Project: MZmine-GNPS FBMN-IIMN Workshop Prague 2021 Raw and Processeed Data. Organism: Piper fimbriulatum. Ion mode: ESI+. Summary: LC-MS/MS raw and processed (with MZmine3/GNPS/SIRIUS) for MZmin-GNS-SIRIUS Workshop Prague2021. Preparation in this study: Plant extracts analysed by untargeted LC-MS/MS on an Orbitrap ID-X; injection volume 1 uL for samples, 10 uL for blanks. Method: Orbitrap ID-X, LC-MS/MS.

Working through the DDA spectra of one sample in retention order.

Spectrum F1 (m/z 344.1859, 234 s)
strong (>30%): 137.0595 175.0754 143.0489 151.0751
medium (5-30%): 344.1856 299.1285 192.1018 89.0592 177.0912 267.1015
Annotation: The ion is C20H26NO4+.
Peak formulas, by exact mass: 344.1856: C20H26NO4+ precursor; 267.1015: C17H15O3+ loss of C3H11NO; 192.1018: C11H14NO2+ loss of C9H12O2; 177.0912: C11H13O2+ loss of C9H13NO2; 175.0754: C11H11O2+ loss of C9H15NO2; 151.0751: C9H11O2+ loss of C11H15NO2; 143.0489: C10H7O+; 137.0595: C8H9O2+

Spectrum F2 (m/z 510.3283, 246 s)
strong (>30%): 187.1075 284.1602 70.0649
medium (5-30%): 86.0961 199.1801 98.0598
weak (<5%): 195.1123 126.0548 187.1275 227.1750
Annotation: Likely formula C25H43N5O6 ([M+H]+, ion C25H44N5O6+). Likely class: Polypeptides.
Structure candidates for C25H43N5O6 [M+H]+, most likely first: CCC(C)C(N)C(=O)NC(C(=O)N1CCCC1C(=O)N1CCCC1C(=O)NC(C)C(=O)O)C(C)CC (in silico), p=0.04; CC(C)CC(N)C(=O)NC(CC(C)C)C(=O)N1CCCC1C(=O)N1CCCC1C(=O)NC(C)C(=O)O (in silico), p=0.04; CCC(C)C(NC(=O)C(N)CC(C)C)C(=O)N1CCCC1C(=O)N1CCCC1C(=O)NC(C)C(=O)O (in silico), p=0.04; something else, p=0.88
Peak formulas, by exact mass: 284.1602: C13H22N3O4+; 199.1801: C11H23N2O+; 195.1123: C10H15N2O2+; 187.1075: C8H15N2O3+; 126.0548: C6H8NO2+; 98.0598: C5H8NO+; 86.0961: C5H12N+; 70.0649: C4H8N+

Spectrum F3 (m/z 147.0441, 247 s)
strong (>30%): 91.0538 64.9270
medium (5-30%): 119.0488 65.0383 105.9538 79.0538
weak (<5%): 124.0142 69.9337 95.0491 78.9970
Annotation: The ion is C9H7O2+.
Peak formulas, by exact mass: 119.0488: C8H7O+ loss of CO; 91.0538: C7H7+ loss of C2O2; 65.0383: C5H5+ loss of C4H2O2

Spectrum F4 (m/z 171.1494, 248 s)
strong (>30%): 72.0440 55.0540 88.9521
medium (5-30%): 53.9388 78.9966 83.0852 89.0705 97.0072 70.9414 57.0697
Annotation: Likely formula C9H18N2O ([M+H]+, ion C9H19N2O+).
Structure candidates for C9H18N2O [M+H]+, most likely first: 3-Cyclohexyl-1,1-dimethylurea, CN(C)C(=O)NC1CCCCC1, p=0.44; something else, p=0.56
Peak formulas, by exact mass: 89.0705: C3H9N2O+ loss of C6H10; 83.0852: C6H11+ loss of C3H8N2O; 72.0440: C3H6NO+ loss of C6H13N; 57.0697: C4H9+ loss of C5H10N2O; 55.0540: C4H7+ loss of C5H12N2O

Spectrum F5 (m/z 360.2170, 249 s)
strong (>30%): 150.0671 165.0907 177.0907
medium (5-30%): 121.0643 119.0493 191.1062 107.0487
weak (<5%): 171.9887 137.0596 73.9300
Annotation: The ion is C21H30NO4+. Likely class: Benzene and substituted derivatives.
Peak formulas, by exact mass: 191.1062: C12H15O2+ loss of C9H15NO2; 177.0907: C11H13O2+ loss of C10H17NO2; 165.0907: C10H13O2+ loss of C11H17NO2; 150.0671: C9H10O2+•; 137.0596: C8H9O2+; 121.0643: C8H9O+; 119.0493: C8H7O+; 107.0487: C7H7O+

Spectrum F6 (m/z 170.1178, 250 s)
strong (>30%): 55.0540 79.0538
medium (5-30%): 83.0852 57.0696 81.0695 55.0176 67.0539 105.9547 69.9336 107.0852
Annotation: The ion is C9H16NO2+.
Peak formulas, by exact mass: 107.0852: C8H11+ loss of CH5NO2; 83.0852: C6H11+ loss of C3H5NO2; 81.0695: C6H9+ loss of C3H7NO2; 79.0538: C6H7+ loss of C3H9NO2; 67.0539: C5H7+ loss of C4H9NO2; 57.0696: C4H9+ loss of C5H7NO2; 55.0540: C4H7+ loss of C5H9NO2; 55.0176: C3H3O+ loss of C6H13NO

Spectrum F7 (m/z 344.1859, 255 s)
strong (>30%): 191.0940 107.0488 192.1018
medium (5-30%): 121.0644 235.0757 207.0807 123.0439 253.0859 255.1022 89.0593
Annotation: The ion is C20H26NO4+.
Peak formulas, by exact mass: 192.1018: C11H14NO2+ loss of C9H12O2; 191.0940: C11H13NO2+•; 123.0439: C7H7O2+; 121.0644: C8H9O+; 107.0488: C7H7O+

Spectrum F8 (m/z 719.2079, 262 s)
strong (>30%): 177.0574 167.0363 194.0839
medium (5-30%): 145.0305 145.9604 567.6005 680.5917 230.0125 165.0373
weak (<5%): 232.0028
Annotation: No confident match or formula.

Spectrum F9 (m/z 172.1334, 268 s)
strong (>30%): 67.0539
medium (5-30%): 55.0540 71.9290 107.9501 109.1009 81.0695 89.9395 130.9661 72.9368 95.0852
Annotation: The ion is C9H18NO2+.
Peak formulas, by exact mass: 109.1009: C8H13+ loss of CH5NO2; 95.0852: C7H11+ loss of C2H7NO2; 81.0695: C6H9+ loss of C3H9NO2; 67.0539: C5H7+ loss of C4H11NO2; 55.0540: C4H7+ loss of C5H11NO2

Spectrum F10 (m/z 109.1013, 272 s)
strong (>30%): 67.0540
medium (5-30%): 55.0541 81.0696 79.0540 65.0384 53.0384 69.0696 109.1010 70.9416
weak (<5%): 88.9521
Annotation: The ion is C8H13+.
Peak formulas, by exact mass: 109.1010: C8H13+ precursor; 81.0696: C6H9+ loss of C2H4; 79.0540: C6H7+ loss of C2H6; 69.0696: C5H9+ loss of C3H4; 67.0540: C5H7+ loss of C3H6; 65.0384: C5H5+ loss of C3H8; 55.0541: C4H7+ loss of C4H6; 53.0384: C4H5+ loss of C4H8

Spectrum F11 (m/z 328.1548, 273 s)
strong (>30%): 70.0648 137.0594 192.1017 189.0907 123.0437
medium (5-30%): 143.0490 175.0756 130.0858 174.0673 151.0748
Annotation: The ion is C19H22NO4+.
Peak formulas, by exact mass: 192.1017: C11H14NO2+ loss of C8H8O2; 189.0907: C12H13O2+ loss of C7H9NO2; 175.0756: C11H11O2+ loss of C8H11NO2; 174.0673: C11H10O2+•; 151.0748: C9H11O2+ loss of C10H11NO2; 143.0490: C10H7O+ loss of C9H15NO3; 137.0594: C8H9O2+ loss of C11H13NO2; 130.0858: C6H12NO2+ loss of C13H10O2; 123.0437: C7H7O2+; 70.0648: C4H8N+

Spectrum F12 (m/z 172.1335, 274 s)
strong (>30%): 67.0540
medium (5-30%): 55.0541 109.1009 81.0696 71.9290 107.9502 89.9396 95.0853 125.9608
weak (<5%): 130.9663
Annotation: The ion is C9H18NO2+.
Peak formulas, by exact mass: 109.1009: C8H13+ loss of CH5NO2; 95.0853: C7H11+ loss of C2H7NO2; 81.0696: C6H9+ loss of C3H9NO2; 67.0540: C5H7+ loss of C4H11NO2; 55.0541: C4H7+ loss of C5H11NO2

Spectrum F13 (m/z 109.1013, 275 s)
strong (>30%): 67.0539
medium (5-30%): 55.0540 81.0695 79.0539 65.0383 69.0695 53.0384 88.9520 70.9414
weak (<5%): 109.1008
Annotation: The ion is C8H13+.
Peak formulas, by exact mass: 109.1008: C8H13+ precursor; 81.0695: C6H9+ loss of C2H4; 79.0539: C6H7+ loss of C2H6; 69.0695: C5H9+ loss of C3H4; 67.0539: C5H7+ loss of C3H6; 65.0383: C5H5+ loss of C3H8; 55.0540: C4H7+ loss of C4H6; 53.0384: C4H5+ loss of C4H8

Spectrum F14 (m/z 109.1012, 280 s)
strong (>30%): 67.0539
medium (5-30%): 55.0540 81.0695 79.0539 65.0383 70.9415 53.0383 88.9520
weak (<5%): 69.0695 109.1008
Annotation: The ion is C8H13+.
Peak formulas, by exact mass: 109.1008: C8H13+ precursor; 81.0695: C6H9+ loss of C2H4; 79.0539: C6H7+ loss of C2H6; 69.0695: C5H9+ loss of C3H4; 67.0539: C5H7+ loss of C3H6; 65.0383: C5H5+ loss of C3H8; 55.0540: C4H7+ loss of C4H6; 53.0383: C4H5+ loss of C4H8

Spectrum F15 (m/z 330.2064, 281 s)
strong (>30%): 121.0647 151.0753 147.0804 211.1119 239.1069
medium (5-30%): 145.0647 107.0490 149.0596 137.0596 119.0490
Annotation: The ion is C20H28NO3+.
Peak formulas, by exact mass: 211.1119: C15H15O+ loss of C5H13NO2; 151.0753: C9H11O2+ loss of C11H17NO; 149.0596: C9H9O2+ loss of C11H19NO; 147.0804: C10H11O+ loss of C10H17NO2; 145.0647: C10H9O+ loss of C10H19NO2; 137.0596: C8H9O2+ loss of C12H19NO; 121.0647: C8H9O+; 119.0490: C8H7O+; 107.0490: C7H7O+

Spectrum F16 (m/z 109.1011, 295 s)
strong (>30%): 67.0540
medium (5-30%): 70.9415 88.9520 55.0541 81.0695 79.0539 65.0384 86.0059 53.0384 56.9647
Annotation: The ion is C8H13+. Possibly formed in the source.
Peak formulas, by exact mass: 81.0695: C6H9+ loss of C2H4; 79.0539: C6H7+ loss of C2H6; 67.0540: C5H7+ loss of C3H6; 65.0384: C5H5+ loss of C3H8; 55.0541: C4H7+ loss of C4H6; 53.0384: C4H5+ loss of C4H8

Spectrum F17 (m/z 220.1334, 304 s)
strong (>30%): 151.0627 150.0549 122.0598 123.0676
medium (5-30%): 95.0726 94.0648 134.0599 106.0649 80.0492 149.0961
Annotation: Likely formula C13H17NO2 ([M+H]+, ion C13H18NO2+).
Peak formulas, by exact mass: 151.0627: C8H9NO2+•; 150.0549: C8H8NO2+ loss of C5H10; 149.0961: C10H13O+ loss of C3H5NO; 134.0599: C8H8NO+ loss of C5H10O; 123.0676: C7H9NO+•; 122.0598: C7H8NO+ loss of C6H10O; 106.0649: C7H8N+ loss of C6H10O2; 94.0648: C6H8N+ loss of C7H10O2; 80.0492: C5H6N+ loss of C8H12O2

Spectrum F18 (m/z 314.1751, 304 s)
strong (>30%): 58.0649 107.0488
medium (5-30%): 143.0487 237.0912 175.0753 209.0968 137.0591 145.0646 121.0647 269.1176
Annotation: Level 2: Lotusine | C19H24NO3 | [M]+ | COc1cc2c(cc1O)CC[N+](C)(C)C2Cc1ccc(O)cc1 Could also be Magnocurarine (COc1cc2c(cc1O)C(Cc1ccc(O)cc1)[N+](C)(C)CC2).
Peak formulas, by exact mass: 237.0912: C16H13O2+ loss of C3H11NO; 175.0753: C11H11O2+ loss of C8H13NO; 145.0646: C10H9O+ loss of C9H15NO2; 143.0487: C10H7O+ loss of C9H17NO2; 137.0591: C8H9O2+ loss of C11H15NO; 121.0647: C8H9O+ loss of C11H15NO2; 107.0488: C7H7O+; 58.0649: C3H8N+

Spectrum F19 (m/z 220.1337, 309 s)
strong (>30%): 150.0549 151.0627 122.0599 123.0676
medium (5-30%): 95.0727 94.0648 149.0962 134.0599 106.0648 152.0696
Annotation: Likely formula C13H17NO2 ([M+H]+, ion C13H18NO2+).
Peak formulas, by exact mass: 152.0696: C8H10NO2+ loss of C5H8; 151.0627: C8H9NO2+•; 150.0549: C8H8NO2+ loss of C5H10; 149.0962: C10H13O+ loss of C3H5NO; 134.0599: C8H8NO+ loss of C5H10O; 123.0676: C7H9NO+•; 122.0599: C7H8NO+ loss of C6H10O; 106.0648: C7H8N+ loss of C6H10O2; 94.0648: C6H8N+ loss of C7H10O2

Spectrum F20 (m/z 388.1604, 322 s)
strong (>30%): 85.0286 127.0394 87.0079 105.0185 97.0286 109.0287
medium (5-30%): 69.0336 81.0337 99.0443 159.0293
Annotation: Likely formula C17H22O9 ([M+NH4]+, ion C17H26NO9+).
Structure candidates for C17H22O9 [M+NH4]+, most likely first: O=C(O)CC(=O)OCC1OC(OCCc2ccccc2)C(O)C(O)C1O (in silico), p=0.15; something else, p=0.85
Peak formulas, by exact mass: 159.0293: C6H7O5+; 127.0394: C6H7O3+; 109.0287: C6H5O2+; 105.0185: C3H5O4+; 99.0443: C5H7O2+; 97.0286: C5H5O2+; 87.0079: C3H3O3+; 85.0286: C4H5O2+; 81.0337: C5H5O+; 69.0336: C4H5O+

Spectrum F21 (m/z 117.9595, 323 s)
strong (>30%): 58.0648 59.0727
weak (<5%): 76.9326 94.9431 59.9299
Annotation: No confident match or formula.

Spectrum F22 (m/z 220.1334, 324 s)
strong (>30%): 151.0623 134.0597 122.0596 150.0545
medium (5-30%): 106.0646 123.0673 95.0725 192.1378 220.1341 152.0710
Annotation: Likely formula C13H17NO2 ([M+H]+, ion C13H18NO2+).
Peak formulas, by exact mass: 220.1341: C13H18NO2+ precursor; 192.1378: C12H18NO+ loss of CO; 152.0710: C8H10NO2+ loss of C5H8; 151.0623: C8H9NO2+•; 150.0545: C8H8NO2+ loss of C5H10; 134.0597: C8H8NO+ loss of C5H10O; 123.0673: C7H9NO+•; 122.0596: C7H8NO+ loss of C6H10O; 106.0646: C7H8N+ loss of C6H10O2

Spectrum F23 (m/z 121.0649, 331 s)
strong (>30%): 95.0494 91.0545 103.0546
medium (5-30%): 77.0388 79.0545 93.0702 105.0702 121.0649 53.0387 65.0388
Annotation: The ion is C8H9O+.
Peak formulas, by exact mass: 121.0649: C8H9O+ precursor; 103.0546: C8H7+ loss of H2O; 95.0494: C6H7O+ loss of C2H2; 93.0702: C7H9+ loss of CO; 91.0545: C7H7+ loss of CH2O; 79.0545: C6H7+ loss of C2H2O; 77.0388: C6H5+ loss of C2H4O; 65.0388: C5H5+ loss of C3H4O; 53.0387: C4H5+ loss of C4H4O

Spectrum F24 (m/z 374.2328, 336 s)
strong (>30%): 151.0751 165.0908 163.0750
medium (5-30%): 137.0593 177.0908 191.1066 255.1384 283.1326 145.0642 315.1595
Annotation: The ion is C22H32NO4+.
Peak formulas, by exact mass: 315.1595: C19H23O4+ loss of C3H9N; 191.1066: C12H15O2+ loss of C10H17NO2; 177.0908: C11H13O2+ loss of C11H19NO2; 165.0908: C10H13O2+; 163.0750: C10H11O2+; 151.0751: C9H11O2+; 145.0642: C10H9O+; 137.0593: C8H9O2+

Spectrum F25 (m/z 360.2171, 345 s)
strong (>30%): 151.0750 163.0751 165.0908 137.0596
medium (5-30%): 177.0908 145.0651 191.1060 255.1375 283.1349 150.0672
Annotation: The ion is C21H30NO4+.
Peak formulas, by exact mass: 255.1375: C17H19O2+ loss of C4H11NO2; 191.1060: C12H15O2+ loss of C9H15NO2; 177.0908: C11H13O2+ loss of C10H17NO2; 165.0908: C10H13O2+ loss of C11H17NO2; 163.0751: C10H11O2+ loss of C11H19NO2; 151.0750: C9H11O2+; 145.0651: C10H9O+; 137.0596: C8H9O2+

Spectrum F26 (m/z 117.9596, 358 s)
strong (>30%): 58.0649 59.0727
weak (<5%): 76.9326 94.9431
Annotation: Not annotated.

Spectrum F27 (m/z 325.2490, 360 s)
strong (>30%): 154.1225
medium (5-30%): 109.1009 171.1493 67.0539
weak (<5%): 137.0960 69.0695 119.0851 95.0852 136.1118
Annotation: Likely formula C18H32N2O3 ([M+H]+, ion C18H33N2O3+).
Peak formulas, by exact mass: 171.1493: C9H19N2O+ loss of C9H14O2; 154.1225: C9H16NO+ loss of C9H17NO2; 109.1009: C8H13+; 67.0539: C5H7+

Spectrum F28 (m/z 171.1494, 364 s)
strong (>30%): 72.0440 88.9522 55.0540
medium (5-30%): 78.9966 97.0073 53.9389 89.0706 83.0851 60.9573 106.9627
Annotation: Likely formula C9H18N2O ([M+H]+, ion C9H19N2O+).
Structure candidates for C9H18N2O [M+H]+, most likely first: 3-Cyclohexyl-1,1-dimethylurea, CN(C)C(=O)NC1CCCCC1, p=0.44; something else, p=0.56
Peak formulas, by exact mass: 89.0706: C3H9N2O+ loss of C6H10; 83.0851: C6H11+ loss of C3H8N2O; 72.0440: C3H6NO+ loss of C6H13N; 55.0540: C4H7+ loss of C5H12N2O

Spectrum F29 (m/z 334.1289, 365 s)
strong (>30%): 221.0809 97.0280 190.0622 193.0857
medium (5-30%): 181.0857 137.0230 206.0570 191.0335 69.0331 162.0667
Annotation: The ion is C17H20NO6+. Likely class: Cinnamic acids and derivatives.
Peak formulas, by exact mass: 221.0809: C12H13O4+ loss of C5H7NO2; 206.0570: C11H10O4+•; 193.0857: C11H13O3+ loss of C6H7NO3; 191.0335: C10H7O4+ loss of C7H13NO2; 190.0622: C11H10O3+•; 181.0857: C10H13O3+ loss of C7H7NO3; 137.0230: C7H5O3+ loss of C10H15NO3; 97.0280: C5H5O2+; 69.0331: C4H5O+

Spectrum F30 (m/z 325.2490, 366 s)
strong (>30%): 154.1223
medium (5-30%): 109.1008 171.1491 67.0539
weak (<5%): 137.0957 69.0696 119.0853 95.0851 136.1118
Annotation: Likely formula C18H32N2O3 ([M+H]+, ion C18H33N2O3+).
Peak formulas, by exact mass: 171.1491: C9H19N2O+ loss of C9H14O2; 154.1223: C9H16NO+ loss of C9H17NO2; 137.0957: C9H13O+ loss of C9H20N2O2; 109.1008: C8H13+; 67.0539: C5H7+

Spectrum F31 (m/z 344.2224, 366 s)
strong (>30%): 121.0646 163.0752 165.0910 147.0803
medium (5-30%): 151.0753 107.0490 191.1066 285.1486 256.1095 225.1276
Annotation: Tentative composition C21H30NO3+.
Peak formulas, by exact mass: 285.1486: C18H21O3+ loss of C3H9N; 256.1095: C16H16O3+•; 225.1276: C16H17O+ loss of C5H13NO2; 191.1066: C12H15O2+ loss of C9H15NO; 165.0910: C10H13O2+ loss of C11H17NO; 163.0752: C10H11O2+ loss of C11H19NO; 151.0753: C9H11O2+ loss of C12H19NO; 147.0803: C10H11O+ loss of C11H19NO2; 121.0646: C8H9O+; 107.0490: C7H7O+

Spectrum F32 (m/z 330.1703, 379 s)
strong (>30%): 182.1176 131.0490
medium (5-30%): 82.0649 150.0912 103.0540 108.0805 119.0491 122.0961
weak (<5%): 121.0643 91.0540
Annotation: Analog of Cocaine (COC(=O)C1C(OC(=O)c2ccccc2)CC2CCC1N2C); mass difference +26.0157, +C2H2. (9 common, 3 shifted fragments) Ion C19H24NO4+, neutral C19H23NO4. Probably C2H2 more (two carbons and a double bond); the site is not known. The link is tentative.
Peak formulas, by exact mass: 182.1176: C10H16NO2+ loss of C9H8O2; 150.0912: C9H12NO+ loss of C10H12O3; 131.0490: C9H7O+ loss of C10H17NO3; 122.0961: C8H12N+; 119.0491: C8H7O+; 108.0805: C7H10N+; 103.0540: C8H7+; 91.0540: C7H7+; 82.0649: C5H8N+

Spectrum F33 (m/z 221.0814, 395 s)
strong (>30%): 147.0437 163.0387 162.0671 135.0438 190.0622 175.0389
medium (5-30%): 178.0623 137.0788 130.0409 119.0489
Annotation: The ion is C12H13O4+. Likely class: Cinnamic acids and derivatives.
Peak formulas, by exact mass: 190.0622: C11H10O3+•; 178.0623: C10H10O3+•; 175.0389: C10H7O3+ loss of C2H6O; 163.0387: C9H7O3+ loss of C3H6O; 162.0671: C10H10O2+•; 147.0437: C9H7O2+ loss of C3H6O2; 135.0438: C8H7O2+ loss of C4H6O2; 130.0409: C9H6O+•; 119.0489: C8H7O+ loss of C4H6O3

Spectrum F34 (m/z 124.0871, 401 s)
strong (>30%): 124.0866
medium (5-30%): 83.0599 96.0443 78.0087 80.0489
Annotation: The ion is C6H10N3+.
Peak formulas, by exact mass: 124.0866: C6H10N3+ precursor; 83.0599: C4H7N2+ loss of C2H3N; 80.0489: C5H6N+ loss of CH4N2

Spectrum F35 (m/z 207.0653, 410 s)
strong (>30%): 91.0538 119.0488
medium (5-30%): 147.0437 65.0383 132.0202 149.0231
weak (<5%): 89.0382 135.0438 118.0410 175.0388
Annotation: The ion is C11H11O4+.
Peak formulas, by exact mass: 149.0231: C8H5O3+ loss of C3H6O; 147.0437: C9H7O2+ loss of C2H4O2; 119.0488: C8H7O+ loss of C3H4O3; 91.0538: C7H7+ loss of C4H4O4; 89.0382: C7H5+ loss of C4H6O4; 65.0383: C5H5+ loss of C6H6O4

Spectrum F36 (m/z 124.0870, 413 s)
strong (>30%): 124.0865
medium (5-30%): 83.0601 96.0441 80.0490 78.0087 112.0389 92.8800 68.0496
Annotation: The ion is C6H10N3+.
Peak formulas, by exact mass: 124.0865: C6H10N3+ precursor; 83.0601: C4H7N2+ loss of C2H3N; 80.0490: C5H6N+ loss of CH4N2; 68.0496: C4H6N+ loss of C2H4N2

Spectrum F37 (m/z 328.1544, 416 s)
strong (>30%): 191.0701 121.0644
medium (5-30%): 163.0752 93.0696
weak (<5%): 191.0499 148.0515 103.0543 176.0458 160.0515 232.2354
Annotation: The ion is C19H22NO4+.
Peak formulas, by exact mass: 191.0701: C11H11O3+ loss of C8H11NO; 163.0752: C10H11O2+ loss of C9H11NO2; 121.0644: C8H9O+; 93.0696: C7H9+

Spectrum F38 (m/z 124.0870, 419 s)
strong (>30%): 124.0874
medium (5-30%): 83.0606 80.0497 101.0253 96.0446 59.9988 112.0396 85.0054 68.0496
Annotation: The ion is C6H10N3+.
Peak formulas, by exact mass: 124.0874: C6H10N3+ precursor; 83.0606: C4H7N2+ loss of C2H3N; 80.0497: C5H6N+ loss of CH4N2; 68.0496: C4H6N+ loss of C2H4N2
